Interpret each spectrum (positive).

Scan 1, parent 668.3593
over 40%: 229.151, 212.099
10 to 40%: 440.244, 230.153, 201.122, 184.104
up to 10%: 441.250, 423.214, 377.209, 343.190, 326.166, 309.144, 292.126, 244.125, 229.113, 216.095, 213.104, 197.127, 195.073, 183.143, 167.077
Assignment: Likely formula C30H49N7O10 ([M+H]+, ion C30H50N7O10+). Estimated probability 0.98. Eluted at 211 s.
Fragment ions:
  201.122 = C9H17N2O3+
  229.113 = C5H17N4O6+
  244.125 = C5H18N5O6+

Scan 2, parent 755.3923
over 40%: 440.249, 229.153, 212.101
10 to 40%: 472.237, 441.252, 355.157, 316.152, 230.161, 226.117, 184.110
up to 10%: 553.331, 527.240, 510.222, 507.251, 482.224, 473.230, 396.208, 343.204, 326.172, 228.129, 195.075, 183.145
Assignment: Likely formula C33H54N8O12 ([M+H]+, ion C33H55N8O12+). Estimated probability 0.94. Eluted at 213 s.
Fragment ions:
  184.110 = C13H14N+
  195.075 = C9H11N2O3+
  212.101 = C9H14N3O3+
  226.117 = C10H16N3O3+
  228.129 = C5H18N5O5+

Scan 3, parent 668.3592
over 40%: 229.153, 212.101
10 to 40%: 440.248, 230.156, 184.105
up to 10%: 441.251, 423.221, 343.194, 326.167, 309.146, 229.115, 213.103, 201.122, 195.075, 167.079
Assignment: Likely formula C30H49N7O10 ([M+H]+, ion C30H50N7O10+). Class: Peptidomimetics. Estimated probability 1.00. Eluted at 214 s.
Fragment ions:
  184.105 = C8H14N3O2+
  195.075 = C9H11N2O3+
  201.122 = C9H17N2O3+
  212.101 = C9H14N3O3+

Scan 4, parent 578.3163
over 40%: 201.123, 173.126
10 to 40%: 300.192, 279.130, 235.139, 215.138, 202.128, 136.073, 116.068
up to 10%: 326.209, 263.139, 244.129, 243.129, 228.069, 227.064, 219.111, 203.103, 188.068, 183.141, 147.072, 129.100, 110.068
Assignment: Likely formula C28H43N5O8 ([M+H]+, ion C28H44N5O8+). Estimated probability 0.93. Eluted at 214 s.
Fragment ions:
  129.100 = C6H13N2O+
  188.068 = C11H10NO2+
  201.123 = C9H17N2O3+
  215.138 = C10H19N2O3+
  219.111 = C12H15N2O2+
  227.064 = C9H11N2O5+
  243.129 = C6H19N4O6+
  279.130 = C14H19N2O4+
  300.192 = C19H26NO2+
  326.209 = C21H28NO2+

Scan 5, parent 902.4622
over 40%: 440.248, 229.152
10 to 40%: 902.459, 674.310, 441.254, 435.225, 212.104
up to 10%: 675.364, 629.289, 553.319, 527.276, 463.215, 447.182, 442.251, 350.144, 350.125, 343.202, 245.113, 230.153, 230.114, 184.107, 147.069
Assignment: Likely formula C42H63N9O13 ([M+H]+, ion C42H64N9O13+). Class: Peptidomimetics. Estimated probability 0.94. Eluted at 230 s.
Fragment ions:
  184.107 = C8H14N3O2+
  212.104 = C14H14NO+
  902.459 = precursor
Possible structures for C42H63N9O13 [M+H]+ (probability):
  0.28 CCC(C)C(NC(=O)C1CCCN1C(=O)C(CC(N)=O)NC(=O)C1CCCN1C(=O)C(NC(=O)C(CC(=O)O)NC(=O)C(CO)NC(=O)C(N)Cc1ccccc1)C(C)CC)C(=O)O
  0.72 not listed

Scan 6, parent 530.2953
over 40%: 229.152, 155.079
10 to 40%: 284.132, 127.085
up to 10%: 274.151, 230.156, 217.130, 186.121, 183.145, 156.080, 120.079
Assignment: Ion formula C27H40N5O6+; adduct and structure open. Class: Polypeptides. Estimated probability 1.00. Eluted at 237 s.
Fragment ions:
  120.079 = C8H10N+
  127.085 = C6H11N2O+
  186.121 = C8H16N3O2+
  217.130 = C13H17N2O+
  284.132 = C11H18N5O4+

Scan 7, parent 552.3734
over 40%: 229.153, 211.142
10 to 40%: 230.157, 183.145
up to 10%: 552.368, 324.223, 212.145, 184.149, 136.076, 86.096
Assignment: Likely formula C28H49N5O6 ([M+H]+, ion C28H50N5O6+). Estimated probability 0.95. Eluted at 251 s.
Fragment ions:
  136.076 = C8H10NO+
  211.142 = C11H19N2O2+
  552.368 = precursor
Possible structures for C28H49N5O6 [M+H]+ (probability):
  0.33 CC(C)CC(N)C(=O)N1CCCC1C(=O)NC(CC(C)C)C(=O)N1CCCC1C(=O)NC(CC(C)C)C(=O)O
  0.10 CCC(C)C(N)C(=O)N1CCCC1C(=O)NC(C(=O)N1CCCC1C(=O)NC(C(=O)O)C(C)CC)C(C)CC (in silico)
  0.57 not listed

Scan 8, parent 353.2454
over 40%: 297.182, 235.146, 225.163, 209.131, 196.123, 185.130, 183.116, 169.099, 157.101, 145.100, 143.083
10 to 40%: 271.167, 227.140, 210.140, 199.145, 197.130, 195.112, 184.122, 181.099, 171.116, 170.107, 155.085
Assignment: Ion formula C24H33O2+; adduct and structure open. Estimated probability 1.00. Eluted at 306 s.
Fragment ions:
  143.083 = C11H11+
  145.100 = C11H13+
  155.085 = C12H11+
  157.101 = C12H13+
  169.099 = C13H13+
  171.116 = C13H15+
  181.099 = C14H13+
  183.116 = C14H15+
  185.130 = C14H17+
  197.130 = C15H17+
  199.145 = C15H19+
  209.131 = C16H17+
  225.163 = C17H21+
  227.140 = C16H19O+
  235.146 = C18H19+
  271.167 = C18H23O2+ loss of C6H10
  297.182 = C20H25O2+ loss of C4H8

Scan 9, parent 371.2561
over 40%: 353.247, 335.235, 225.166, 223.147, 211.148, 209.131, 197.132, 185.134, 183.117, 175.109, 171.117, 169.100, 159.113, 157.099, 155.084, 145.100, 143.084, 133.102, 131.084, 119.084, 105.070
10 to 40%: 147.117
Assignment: Ion formula C24H35O3+; adduct and structure open. Class: Steroids and steroid derivatives. Possibly formed in the source. Estimated probability 1.00. Eluted at 306 s.
Fragment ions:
  105.070 = C8H9+
  119.084 = C9H11+
  131.084 = C10H11+
  143.084 = C11H11+
  145.100 = C11H13+
  147.117 = C11H15+
  155.084 = C12H11+
  157.099 = C12H13+
  169.100 = C13H13+
  171.117 = C13H15+
  175.109 = C12H15O+
  183.117 = C14H15+
  197.132 = C15H17+
  209.131 = C16H17+
  211.148 = C16H19+
  223.147 = C17H19+
  335.235 = C24H31O+ loss of 2 H2O
  353.247 = C24H33O2+ loss of H2O

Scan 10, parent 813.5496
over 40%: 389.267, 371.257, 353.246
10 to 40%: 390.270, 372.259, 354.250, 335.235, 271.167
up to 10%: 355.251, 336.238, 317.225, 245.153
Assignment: Ion formula C48H77O10+; adduct and structure open. Class: Steroids and steroid derivatives. Estimated probability 1.00. Eluted at 306 s.
Fragment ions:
  245.153 = C16H21O2+
  271.167 = C18H23O2+
  335.235 = C24H31O+
  353.246 = C24H33O2+
  371.257 = C24H35O3+
  389.267 = C24H37O4+

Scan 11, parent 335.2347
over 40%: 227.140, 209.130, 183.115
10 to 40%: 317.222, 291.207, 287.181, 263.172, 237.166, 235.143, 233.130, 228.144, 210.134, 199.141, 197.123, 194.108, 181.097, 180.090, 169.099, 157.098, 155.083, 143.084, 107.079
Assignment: Ion formula C24H31O+; adduct and structure open. Estimated probability 0.90. Eluted at 309 s.
Fragment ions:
  143.084 = C11H11+
  155.083 = C12H11+
  169.099 = C13H13+
  183.115 = C14H15+
  209.130 = C16H17+
  227.140 = C16H19O+
  233.130 = C18H17+
  291.207 = C22H27+ loss of C2H4O
  317.222 = C24H29+ loss of H2O

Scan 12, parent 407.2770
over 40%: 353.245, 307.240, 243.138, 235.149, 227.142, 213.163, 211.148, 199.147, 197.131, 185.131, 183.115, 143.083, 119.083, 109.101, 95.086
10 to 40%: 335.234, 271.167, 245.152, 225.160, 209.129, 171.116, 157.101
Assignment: Formula C24H38O5, ion [M+H]+. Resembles 3-alpha-7-beta-12-keto (CC(CCC(=O)O)C1CCC2C3C(O)CC4CC(O)CCC4(C)C3CC(=O)C12C) but not peak for peak; possibly an isomer. Eluted at 309 s.
Fragment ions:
  119.083 = C9H11+
  157.101 = C12H13+
  171.116 = C13H15+
  183.115 = C14H15+
  185.131 = C14H17+
  197.131 = C15H17+
  199.147 = C15H19+
  209.129 = C16H17+
  211.148 = C16H19+
  213.163 = C16H21+
  245.152 = C16H21O2+
  307.240 = C23H31+
  335.234 = C24H31O+ loss of H8O4
  353.245 = C24H33O2+ loss of 3 H2O

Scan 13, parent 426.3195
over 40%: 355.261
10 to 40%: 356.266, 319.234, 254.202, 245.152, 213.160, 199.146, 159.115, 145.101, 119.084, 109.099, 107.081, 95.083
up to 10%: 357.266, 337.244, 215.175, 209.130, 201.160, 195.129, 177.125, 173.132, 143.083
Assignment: cholic acid, CC(CCC(=O)O)C1CCC2C3C(O)CC4CC(O)CCC4(C)C3CC(O)C12C or a close isomer (C24H40O5, [M+NH4]+). Estimated probability 0.97. Eluted at 324 s.
Fragment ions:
  95.083 = C7H11+
  109.099 = C8H13+
  119.084 = C9H11+
  143.083 = C11H11+
  145.101 = C11H13+
  159.115 = C12H15+
  173.132 = C13H17+
  177.125 = C12H17O+
  199.146 = C15H19+
  209.130 = C16H17+
  213.160 = C16H21+
  355.261 = C24H35O2+ loss of H9NO3
Possible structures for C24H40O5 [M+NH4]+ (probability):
  0.48 cholic acid, CC(CCC(=O)O)C1CCC2C3C(O)CC4CC(O)CCC4(C)C3CC(O)C12C
  0.07 1,3,12-Trihydroxycholan-24-oic acid, CC(CCC(=O)O)C1CCC2C3CCC4CC(O)CC(O)C4(C)C3CC(O)C12C
  0.06 Muricholic acid, CC(CCC(=O)O)C1CCC2C3C(O)C(O)C4CC(O)CCC4(C)C3CCC12C
  0.06 avicholic acid, CC(CCC(=O)O)C1C(O)CC2C3C(O)CC4CC(O)CCC4(C)C3CCC21C
  0.05 CC(CCC(=O)O)C1CCC2C3C(O)CC4CC(O)CCC4(C)C3C(O)CC12C
  0.28 not listed

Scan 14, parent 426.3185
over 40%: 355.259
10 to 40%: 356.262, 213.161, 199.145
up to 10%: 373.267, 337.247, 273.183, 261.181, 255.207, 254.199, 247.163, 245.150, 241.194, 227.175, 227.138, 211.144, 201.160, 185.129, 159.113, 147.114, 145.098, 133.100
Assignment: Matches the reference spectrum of cholic acid. Formula C24H40O5, ion [M+NH4]+, structure CC(CCC(=O)O)C1CCC2C3C(O)CC4CC(O)CCC4(C)C3CC(O)C12C. (Lipids and lipid-like molecules > Steroids and steroid derivatives). Eluted at 327 s.
Fragment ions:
  133.100 = C10H13+
  147.114 = C11H15+
  185.129 = C14H17+
  199.145 = C15H19+
  201.160 = C15H21+
  213.161 = C16H21+
  227.175 = C17H23+
  337.247 = C24H33O+ loss of H11NO4
  355.259 = C24H35O2+ loss of H9NO3

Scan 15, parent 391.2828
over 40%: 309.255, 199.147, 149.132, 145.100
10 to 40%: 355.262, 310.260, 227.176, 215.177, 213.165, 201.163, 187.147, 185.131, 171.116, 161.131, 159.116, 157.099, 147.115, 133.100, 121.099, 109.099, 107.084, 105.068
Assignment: [M+H]+ of C24H38O4. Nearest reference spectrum 12-Ketolithocholic acid, CC(CCC(=O)O)C1CCC2C3CCC4CC(O)CCC4(C)C3CC(=O)C12C; the fit is partial, so an isomer is as likely. Belongs to Lipids and lipid-like molecules / Steroids and steroid derivatives. Eluted at 356 s.
Fragment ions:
  105.068 = C8H9+
  107.084 = C8H11+
  109.099 = C8H13+
  121.099 = C9H13+
  133.100 = C10H13+
  145.100 = C11H13+
  147.115 = C11H15+
  149.132 = C11H17+
  157.099 = C12H13+
  159.116 = C12H15+
  161.131 = C12H17+
  171.116 = C13H15+
  185.131 = C14H17+
  187.147 = C14H19+
  199.147 = C15H19+
  201.163 = C15H21+
  215.177 = C16H23+
  227.176 = C17H23+
  355.262 = C24H35O2+ loss of 2 H2O

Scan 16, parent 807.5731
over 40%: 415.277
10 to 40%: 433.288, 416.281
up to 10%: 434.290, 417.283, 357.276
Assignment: Ion formula C48H80NaO8+; adduct and structure open. Estimated probability 0.97. Eluted at 374 s.

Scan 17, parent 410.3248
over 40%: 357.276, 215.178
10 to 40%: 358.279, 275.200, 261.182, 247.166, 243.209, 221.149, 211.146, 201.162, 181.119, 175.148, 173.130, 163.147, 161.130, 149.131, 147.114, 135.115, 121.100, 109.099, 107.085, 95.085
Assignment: Ion formula C24H44NO4+; adduct and structure open. Estimated probability 1.00. Eluted at 374 s.
Fragment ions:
  95.085 = C7H11+
  107.085 = C8H11+
  109.099 = C8H13+
  121.100 = C9H13+
  135.115 = C10H15+
  147.114 = C11H15+
  149.131 = C11H17+
  161.130 = C12H17+
  163.147 = C12H19+
  173.130 = C13H17+
  175.148 = C13H19+
  201.162 = C15H21+
  211.146 = C16H19+
  215.178 = C16H23+
  357.276 = C24H37O2+ loss of 2 H2O + NH3

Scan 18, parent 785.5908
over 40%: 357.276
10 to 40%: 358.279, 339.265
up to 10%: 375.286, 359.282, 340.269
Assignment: Ion formula C48H81O8+; adduct and structure open. Class: Steroids and steroid derivatives. Estimated probability 0.99. Eluted at 375 s.
Fragment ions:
  339.265 = C24H35O+
  357.276 = C24H37O2+
  375.286 = C24H39O3+
Possible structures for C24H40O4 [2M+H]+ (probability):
  0.30 Deoxycholic acid, CC(CCC(=O)O)C1CCC2C3CCC4CC(O)CCC4(C)C3CC(O)C12C
  0.70 not listed

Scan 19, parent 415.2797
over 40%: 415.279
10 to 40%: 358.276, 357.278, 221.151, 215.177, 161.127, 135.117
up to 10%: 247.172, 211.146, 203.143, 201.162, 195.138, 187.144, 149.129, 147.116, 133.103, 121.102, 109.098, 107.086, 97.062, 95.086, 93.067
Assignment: Ion formula C24H40NaO4+; adduct and structure open. Estimated probability 1.00. May be an in-source fragment of scan 16. Eluted at 376 s.
Fragment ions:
  107.086 = C8H11+
  135.117 = C10H15+
  147.116 = C11H15+
  195.138 = C12H19O2+
  201.162 = C15H21+
  211.146 = C16H19+
  357.278 = C24H37O2+ loss of H3NaO2
  415.279 = precursor

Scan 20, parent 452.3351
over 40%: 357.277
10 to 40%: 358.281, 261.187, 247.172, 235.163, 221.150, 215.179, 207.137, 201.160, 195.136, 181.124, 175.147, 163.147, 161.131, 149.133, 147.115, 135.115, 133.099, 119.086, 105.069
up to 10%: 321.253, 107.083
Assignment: Likely formula C26H42O5 ([M+NH4]+, ion C26H46NO5+). Class: Steroids and steroid derivatives. Estimated probability 0.94. Eluted at 376 s.
Fragment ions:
  105.069 = C8H9+
  107.083 = C8H11+
  119.086 = C9H11+
  133.099 = C10H13+
  135.115 = C10H15+
  147.115 = C11H15+
  149.133 = C11H17+
  161.131 = C12H17+
  163.147 = C12H19+
  175.147 = C13H19+
  195.136 = C12H19O2+
  207.137 = C13H19O2+
  215.179 = C16H23+
  221.150 = C14H21O2+
  321.253 = C24H33+
  357.277 = C24H37O2+ loss of C2H9NO3
Possible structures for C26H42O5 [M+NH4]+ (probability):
  0.08 CC(=O)OC1CCC2(C)C(C1)CC(O)C1C2CCC2(C)C(C(C)CCC(=O)O)CCC12
  0.07 CC(=O)OC1CC2CC(O)CCC2(C)C2CCC3(C)C(C(C)CCC(=O)O)CCC3C12
  0.03 CC(=O)OC1CC2C(CCC3CC(O)CCC32C)C2CCC(C(C)CCC(=O)O)C12C
  0.82 not listed

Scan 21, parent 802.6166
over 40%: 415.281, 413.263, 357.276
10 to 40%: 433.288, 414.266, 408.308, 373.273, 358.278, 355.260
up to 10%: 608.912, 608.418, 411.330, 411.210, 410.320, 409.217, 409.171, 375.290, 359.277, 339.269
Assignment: Ion formula C48H84NO8+; adduct and structure open. This ion alone may not settle the call. Estimated probability 0.92. Eluted at 379 s.
Fragment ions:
  355.260 = C24H35O2+
  357.276 = C24H37O2+
  408.308 = C24H42NO4+
  410.320 = C24H44NO4+
  413.263 = C26H37O4+
  415.281 = C26H39O4+

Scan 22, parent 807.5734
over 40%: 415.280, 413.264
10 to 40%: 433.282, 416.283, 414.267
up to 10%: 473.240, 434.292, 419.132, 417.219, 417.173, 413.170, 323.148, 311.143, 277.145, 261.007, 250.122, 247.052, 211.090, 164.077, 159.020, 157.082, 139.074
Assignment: Ion formula C48H80NaO8+; adduct and structure open. Class: Steroids and steroid derivatives. Estimated probability 0.96. Eluted at 381 s.
Fragment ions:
  139.074 = C8H11O2+
  157.082 = C6H14NaO3+

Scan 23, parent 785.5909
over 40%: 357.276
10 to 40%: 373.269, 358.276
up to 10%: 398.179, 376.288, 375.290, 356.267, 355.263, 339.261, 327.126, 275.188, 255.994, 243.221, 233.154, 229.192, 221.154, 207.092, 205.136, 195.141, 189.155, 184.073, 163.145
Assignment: Ion formula C48H81O8+; adduct and structure open. Estimated probability 0.97. Eluted at 382 s.
Fragment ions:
  163.145 = C12H19+
  229.192 = C17H25+
  355.263 = C24H35O2+
  357.276 = C24H37O2+
  373.269 = C24H37O3+

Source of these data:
Sample origin: Mus musculus
Acquired on: maXis
Preparation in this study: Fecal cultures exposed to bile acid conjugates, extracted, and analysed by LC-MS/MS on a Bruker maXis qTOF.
Treatment: Leu-conjugated bile acid
Material: fecal culture
Method: LC-MS maXis
Dose: 5 uM
Project: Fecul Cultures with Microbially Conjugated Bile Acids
Keywords: Bile acid
